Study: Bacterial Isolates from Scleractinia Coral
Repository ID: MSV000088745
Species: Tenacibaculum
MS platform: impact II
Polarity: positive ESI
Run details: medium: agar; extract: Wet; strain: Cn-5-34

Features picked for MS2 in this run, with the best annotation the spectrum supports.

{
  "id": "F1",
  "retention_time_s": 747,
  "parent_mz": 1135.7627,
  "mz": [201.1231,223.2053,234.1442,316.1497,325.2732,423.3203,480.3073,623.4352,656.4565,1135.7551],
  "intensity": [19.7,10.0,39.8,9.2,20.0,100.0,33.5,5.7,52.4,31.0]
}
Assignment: Not annotated.

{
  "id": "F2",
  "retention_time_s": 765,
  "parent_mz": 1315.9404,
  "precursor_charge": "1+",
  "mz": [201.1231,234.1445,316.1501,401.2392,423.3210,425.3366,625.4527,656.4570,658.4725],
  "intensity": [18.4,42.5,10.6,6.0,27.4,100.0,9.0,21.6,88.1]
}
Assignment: Composition C66H127N10O16+; not identified further. Likely class: Fatty Acyls.

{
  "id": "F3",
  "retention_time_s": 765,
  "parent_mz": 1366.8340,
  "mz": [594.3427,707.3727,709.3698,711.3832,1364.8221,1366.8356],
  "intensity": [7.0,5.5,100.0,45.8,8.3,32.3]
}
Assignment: No annotation.

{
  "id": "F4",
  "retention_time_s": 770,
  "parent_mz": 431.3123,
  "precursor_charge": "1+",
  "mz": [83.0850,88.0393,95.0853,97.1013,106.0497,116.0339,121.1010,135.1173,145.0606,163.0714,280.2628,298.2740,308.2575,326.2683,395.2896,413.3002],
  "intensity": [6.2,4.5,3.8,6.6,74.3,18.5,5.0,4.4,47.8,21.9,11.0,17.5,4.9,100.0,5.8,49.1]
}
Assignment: C22H43N2O6+; most likely C22H42N2O6 as [M+H]+. No structure assigned. Likely class: Carboxylic acids and derivatives.
Chance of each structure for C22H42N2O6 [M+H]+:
N-3-hydroxy-13-methyl-hexadecanoyl glycyl-serine, CC(C)CCCCCCCCCCCC(O)CC(=O)NCC(=O)NC(CO)C(=O)O: 46%
CCCCCCCCCCCCCCC(O)CC(=O)NCC(=O)NC(CO)C(=O)O (in silico): 4%
something else: 50%

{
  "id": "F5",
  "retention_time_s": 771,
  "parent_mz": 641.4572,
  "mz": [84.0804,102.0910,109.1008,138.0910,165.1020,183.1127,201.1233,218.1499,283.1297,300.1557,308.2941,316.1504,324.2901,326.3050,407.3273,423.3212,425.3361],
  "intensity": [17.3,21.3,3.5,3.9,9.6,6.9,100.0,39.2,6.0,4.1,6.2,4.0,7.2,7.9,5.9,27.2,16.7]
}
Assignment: No confident match or formula.

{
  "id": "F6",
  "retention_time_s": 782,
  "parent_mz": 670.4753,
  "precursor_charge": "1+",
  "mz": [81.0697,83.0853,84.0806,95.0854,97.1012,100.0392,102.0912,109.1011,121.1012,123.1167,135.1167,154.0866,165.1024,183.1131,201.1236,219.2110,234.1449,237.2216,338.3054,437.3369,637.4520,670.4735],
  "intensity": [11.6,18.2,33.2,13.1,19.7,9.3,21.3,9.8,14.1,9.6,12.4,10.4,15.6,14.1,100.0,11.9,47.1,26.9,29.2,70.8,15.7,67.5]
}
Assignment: C34H64N5O8+; most likely C34H63N5O8 as [M+H]+. No structure assigned. Likely class: Fatty Acyls.
Chance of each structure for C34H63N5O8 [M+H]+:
CCCCCCCCCCCCCC=CC(=O)N(O)CCCCCNC(=O)CCC(=O)N(O)CCCCCNC(=O)CCC(=O)NO (in silico): 16%
CC(C)CCCCCCCCCCC=CC(=O)N(O)CCCCCNC(=O)CCC(=O)N(O)CCCCCNC(=O)CCC(=O)NO (in silico): 3%
something else: 81%

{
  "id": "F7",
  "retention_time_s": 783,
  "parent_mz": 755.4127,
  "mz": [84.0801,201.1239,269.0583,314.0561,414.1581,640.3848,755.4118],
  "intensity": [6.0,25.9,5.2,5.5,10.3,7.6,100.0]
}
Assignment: Not annotated.

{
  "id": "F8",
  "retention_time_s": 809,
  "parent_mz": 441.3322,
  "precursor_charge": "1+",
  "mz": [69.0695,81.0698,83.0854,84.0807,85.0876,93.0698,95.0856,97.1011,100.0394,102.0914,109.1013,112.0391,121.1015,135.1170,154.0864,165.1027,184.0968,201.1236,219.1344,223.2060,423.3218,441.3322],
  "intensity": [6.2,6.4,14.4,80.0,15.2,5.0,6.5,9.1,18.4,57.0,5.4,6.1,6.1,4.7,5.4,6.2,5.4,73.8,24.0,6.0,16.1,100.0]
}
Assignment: Assigned ions: 102.0914 C5H12NO+, 84.0807 C5H10N+. Level 4: C24H45N2O5+.

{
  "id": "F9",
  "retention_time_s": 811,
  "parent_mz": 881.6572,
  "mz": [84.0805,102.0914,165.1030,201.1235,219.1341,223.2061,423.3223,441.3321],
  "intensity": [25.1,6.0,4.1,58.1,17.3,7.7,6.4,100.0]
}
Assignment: No confident match or formula.

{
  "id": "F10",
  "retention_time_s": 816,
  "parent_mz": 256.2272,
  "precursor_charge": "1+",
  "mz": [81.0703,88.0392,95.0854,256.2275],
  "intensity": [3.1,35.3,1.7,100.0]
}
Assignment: Composition C15H30NO2+; not identified further.

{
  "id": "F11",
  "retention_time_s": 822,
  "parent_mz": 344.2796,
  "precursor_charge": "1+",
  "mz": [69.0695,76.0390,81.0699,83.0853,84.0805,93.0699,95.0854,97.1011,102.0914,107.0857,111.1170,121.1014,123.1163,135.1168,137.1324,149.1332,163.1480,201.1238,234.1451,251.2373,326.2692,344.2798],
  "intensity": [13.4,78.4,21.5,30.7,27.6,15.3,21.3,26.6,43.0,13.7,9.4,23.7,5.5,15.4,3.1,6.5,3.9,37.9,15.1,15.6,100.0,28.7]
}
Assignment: Peaks explained: 326.2692 C19H36NO3+, 102.0914 C5H12NO+, 83.0853 C6H11+, 76.0390 C2H6NO2+. Composition C19H38NO4+; not identified further. Likely class: Carboxylic acids and derivatives.

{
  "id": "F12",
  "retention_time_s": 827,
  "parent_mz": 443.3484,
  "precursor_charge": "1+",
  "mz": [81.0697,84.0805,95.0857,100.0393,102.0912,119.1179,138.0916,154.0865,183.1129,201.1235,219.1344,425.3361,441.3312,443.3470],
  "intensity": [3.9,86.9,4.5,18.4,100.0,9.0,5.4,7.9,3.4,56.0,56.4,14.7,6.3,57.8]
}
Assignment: C24H47N2O5+; most likely C24H46N2O5 as [M+H]+. No structure assigned.

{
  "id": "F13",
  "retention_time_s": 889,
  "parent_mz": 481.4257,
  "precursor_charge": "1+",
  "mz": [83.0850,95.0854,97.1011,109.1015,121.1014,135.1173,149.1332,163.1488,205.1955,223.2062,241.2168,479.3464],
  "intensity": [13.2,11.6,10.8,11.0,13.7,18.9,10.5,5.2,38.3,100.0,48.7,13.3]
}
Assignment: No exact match. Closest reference: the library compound, CC(C)=CCCC(C)=CCCC(C)=CCOC(=O)C(C)C1CCC2C3C(O)CC4CC(O)CCC4(C)C3CC(O)C12C ([M+H]+ 585.4514), shifted by -104.0262 (-C7H4O). So [M+H]+ of C30H56O4. The scaffold is a hypothesis.

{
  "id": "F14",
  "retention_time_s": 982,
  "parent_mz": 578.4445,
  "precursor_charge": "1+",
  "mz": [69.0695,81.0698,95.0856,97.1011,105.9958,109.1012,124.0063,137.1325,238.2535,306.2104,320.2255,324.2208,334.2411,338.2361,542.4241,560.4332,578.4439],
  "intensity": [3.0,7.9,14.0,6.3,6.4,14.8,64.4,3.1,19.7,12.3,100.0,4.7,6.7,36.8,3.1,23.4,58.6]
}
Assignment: C31H64NO6S+; most likely C31H63NO6S as [M+H]+. No structure assigned. Likely class: Fatty Acyls.
Chance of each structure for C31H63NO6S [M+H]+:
CCCCCCCCCCCCCC(O)C(=O)NC(CS(=O)(=O)O)C(O)CCCCCCCCCCCCC: 12%
CC(C)CCCCCCCCCCC(O)C(=O)NC(CS(=O)(=O)O)C(O)CCCCCCCCCCC(C)C (in silico): 8%
something else: 80%

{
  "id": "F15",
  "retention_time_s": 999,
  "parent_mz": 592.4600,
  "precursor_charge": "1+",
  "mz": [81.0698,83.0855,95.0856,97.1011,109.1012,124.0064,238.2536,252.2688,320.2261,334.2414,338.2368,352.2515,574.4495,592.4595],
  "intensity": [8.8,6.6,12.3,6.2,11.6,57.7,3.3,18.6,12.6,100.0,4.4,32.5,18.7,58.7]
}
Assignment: Composition C32H66NO6S+; not identified further. Likely class: Fatty Acyls.

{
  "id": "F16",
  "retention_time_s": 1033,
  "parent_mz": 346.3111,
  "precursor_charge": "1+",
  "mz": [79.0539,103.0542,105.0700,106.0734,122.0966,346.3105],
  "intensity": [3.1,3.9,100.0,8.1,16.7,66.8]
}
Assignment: Main product ions: 122.0966 C8H12N+, 105.0700 C8H9+. C23H40NO+; most likely C23H39NO as [M+H]+. No structure assigned. Likely class: Fatty Acyls.
Chance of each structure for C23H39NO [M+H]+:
N-(2-phenylethyl)pentadecanamide, CCCCCCCCCCCCCCC(=O)NCCc1ccccc1: 5%
something else: 95%

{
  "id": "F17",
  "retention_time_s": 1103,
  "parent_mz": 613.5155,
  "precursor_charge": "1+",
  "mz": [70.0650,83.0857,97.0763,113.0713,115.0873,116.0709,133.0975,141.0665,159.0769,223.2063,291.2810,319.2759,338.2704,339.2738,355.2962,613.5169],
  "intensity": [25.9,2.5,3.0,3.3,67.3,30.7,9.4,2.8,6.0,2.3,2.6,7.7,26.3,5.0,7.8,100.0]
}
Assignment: Peaks explained: 338.2704 C20H36NO3+, 116.0709 C5H10NO2+, 115.0873 C5H11N2O+. C35H69N2O6+; most likely C35H68N2O6 as [M+H]+. No structure assigned. Likely class: Carboxylic acids and derivatives.
Chance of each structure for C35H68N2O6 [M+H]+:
CC(C)CCCCCCCCCC(O)CC(=O)OC(CCCCCCCCCC(C)C)CC(=O)NC(CCCN)C(=O)O (in silico): 17%
something else: 83%

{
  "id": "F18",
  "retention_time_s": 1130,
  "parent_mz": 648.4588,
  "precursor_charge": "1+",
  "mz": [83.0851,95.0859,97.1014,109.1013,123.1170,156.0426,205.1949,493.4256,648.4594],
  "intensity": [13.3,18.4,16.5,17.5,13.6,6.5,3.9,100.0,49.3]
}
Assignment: Composition C34H67NO8P+; not identified further. Likely class: Glycerophospholipids.

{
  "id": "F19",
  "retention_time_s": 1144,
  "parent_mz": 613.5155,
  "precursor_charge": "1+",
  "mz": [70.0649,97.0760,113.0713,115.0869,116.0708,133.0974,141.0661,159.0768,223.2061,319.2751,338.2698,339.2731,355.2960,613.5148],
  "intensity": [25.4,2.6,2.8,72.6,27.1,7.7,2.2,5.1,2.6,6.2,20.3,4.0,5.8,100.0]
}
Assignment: Main product ions: 116.0708 C5H10NO2+, 115.0869 C5H11N2O+. C35H69N2O6+; most likely C35H68N2O6 as [M+H]+. No structure assigned. Likely class: Carboxylic acids and derivatives.
Chance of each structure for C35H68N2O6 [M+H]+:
CC(C)CCCCCCCCCC(O)CC(=O)OC(CCCCCCCCCC(C)C)CC(=O)NC(CCCN)C(=O)O (in silico): 17%
something else: 83%

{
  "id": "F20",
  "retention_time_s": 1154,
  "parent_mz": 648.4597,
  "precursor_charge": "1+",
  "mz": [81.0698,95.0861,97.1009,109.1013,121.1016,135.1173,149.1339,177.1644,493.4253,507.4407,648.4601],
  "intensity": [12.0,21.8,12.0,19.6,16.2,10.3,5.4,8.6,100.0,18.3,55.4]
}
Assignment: Fragment formulas: 507.4407 C32H59O4+, 493.4253 C31H57O4+, 109.1013 C8H13+, 95.0861 C7H11+. Composition C34H67NO8P+; not identified further. Likely class: Glycerophospholipids.

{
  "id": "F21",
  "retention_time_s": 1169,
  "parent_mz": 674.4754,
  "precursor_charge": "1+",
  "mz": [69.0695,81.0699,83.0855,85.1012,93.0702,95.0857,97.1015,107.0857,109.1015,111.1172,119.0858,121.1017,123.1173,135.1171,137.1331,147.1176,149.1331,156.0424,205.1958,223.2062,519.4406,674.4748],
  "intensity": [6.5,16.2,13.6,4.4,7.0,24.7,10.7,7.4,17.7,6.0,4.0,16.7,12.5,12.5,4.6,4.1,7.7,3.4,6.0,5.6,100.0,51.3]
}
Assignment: Composition C36H69NO8P+; not identified further. Likely class: Glycerophospholipids.

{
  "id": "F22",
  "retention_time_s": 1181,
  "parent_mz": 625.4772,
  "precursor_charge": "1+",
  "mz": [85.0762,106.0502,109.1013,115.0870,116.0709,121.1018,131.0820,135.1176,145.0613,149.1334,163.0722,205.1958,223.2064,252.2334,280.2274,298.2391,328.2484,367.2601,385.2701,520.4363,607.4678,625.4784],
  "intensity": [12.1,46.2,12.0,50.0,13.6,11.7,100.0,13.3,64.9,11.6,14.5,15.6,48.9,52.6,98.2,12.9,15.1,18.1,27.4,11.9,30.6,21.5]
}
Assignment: Assigned ions: 280.2274 C17H30NO2+, 131.0820 C5H11N2O2+. C35H65N2O7+; most likely C35H64N2O7 as [M+H]+. No structure assigned. Likely class: Carboxylic acids and derivatives.
Chance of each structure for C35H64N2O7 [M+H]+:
CCCCCC=CCCCCCCCC(=O)OC(CCCCCCC)CCCCCCC(=O)NCC(=O)NC(CO)C(=O)O: 16%
CC(C)CCCCCCCC=CCCC(=O)OC(CCCCCCCCCC(C)C)CC(=O)NCC(=O)NC(CO)C(=O)O (in silico): 11%
something else: 73%

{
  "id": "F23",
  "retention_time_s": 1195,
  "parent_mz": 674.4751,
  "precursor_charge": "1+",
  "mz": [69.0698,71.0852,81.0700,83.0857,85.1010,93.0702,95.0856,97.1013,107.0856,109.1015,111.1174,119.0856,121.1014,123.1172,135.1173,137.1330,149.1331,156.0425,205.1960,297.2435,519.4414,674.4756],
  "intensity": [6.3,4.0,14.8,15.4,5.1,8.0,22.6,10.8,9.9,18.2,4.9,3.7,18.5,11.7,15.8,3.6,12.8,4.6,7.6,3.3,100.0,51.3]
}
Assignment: Assigned ions: 519.4414 C33H59O4+, 121.1014 C9H13+, 109.1015 C8H13+, 95.0856 C7H11+. Composition C36H69NO8P+; not identified further. Likely class: Glycerophospholipids.

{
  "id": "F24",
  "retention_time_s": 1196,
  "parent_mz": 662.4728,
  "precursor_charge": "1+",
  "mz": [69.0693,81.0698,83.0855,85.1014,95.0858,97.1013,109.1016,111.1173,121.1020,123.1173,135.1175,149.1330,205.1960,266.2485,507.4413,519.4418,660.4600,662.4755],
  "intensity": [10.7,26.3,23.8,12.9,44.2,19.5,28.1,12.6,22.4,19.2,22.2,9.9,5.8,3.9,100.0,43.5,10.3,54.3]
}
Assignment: Fragments: 519.4418 C33H59O4+, 507.4413 C32H59O4+, 109.1016 C8H13+, 95.0858 C7H11+, 83.0855 C6H11+, 81.0698 C6H9+. Composition C35H69NO8P+; not identified further. Likely class: Glycerophospholipids.

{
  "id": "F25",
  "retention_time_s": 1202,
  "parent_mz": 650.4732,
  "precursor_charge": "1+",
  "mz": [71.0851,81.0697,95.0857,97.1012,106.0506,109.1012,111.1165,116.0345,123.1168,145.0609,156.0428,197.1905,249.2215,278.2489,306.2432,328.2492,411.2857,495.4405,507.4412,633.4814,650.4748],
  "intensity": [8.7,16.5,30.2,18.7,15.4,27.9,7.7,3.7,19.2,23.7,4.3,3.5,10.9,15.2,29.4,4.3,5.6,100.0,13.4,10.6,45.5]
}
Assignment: Lipid PE 29:0 (C34H68NO8P, [M+H]+); chains and positions are not fixed.
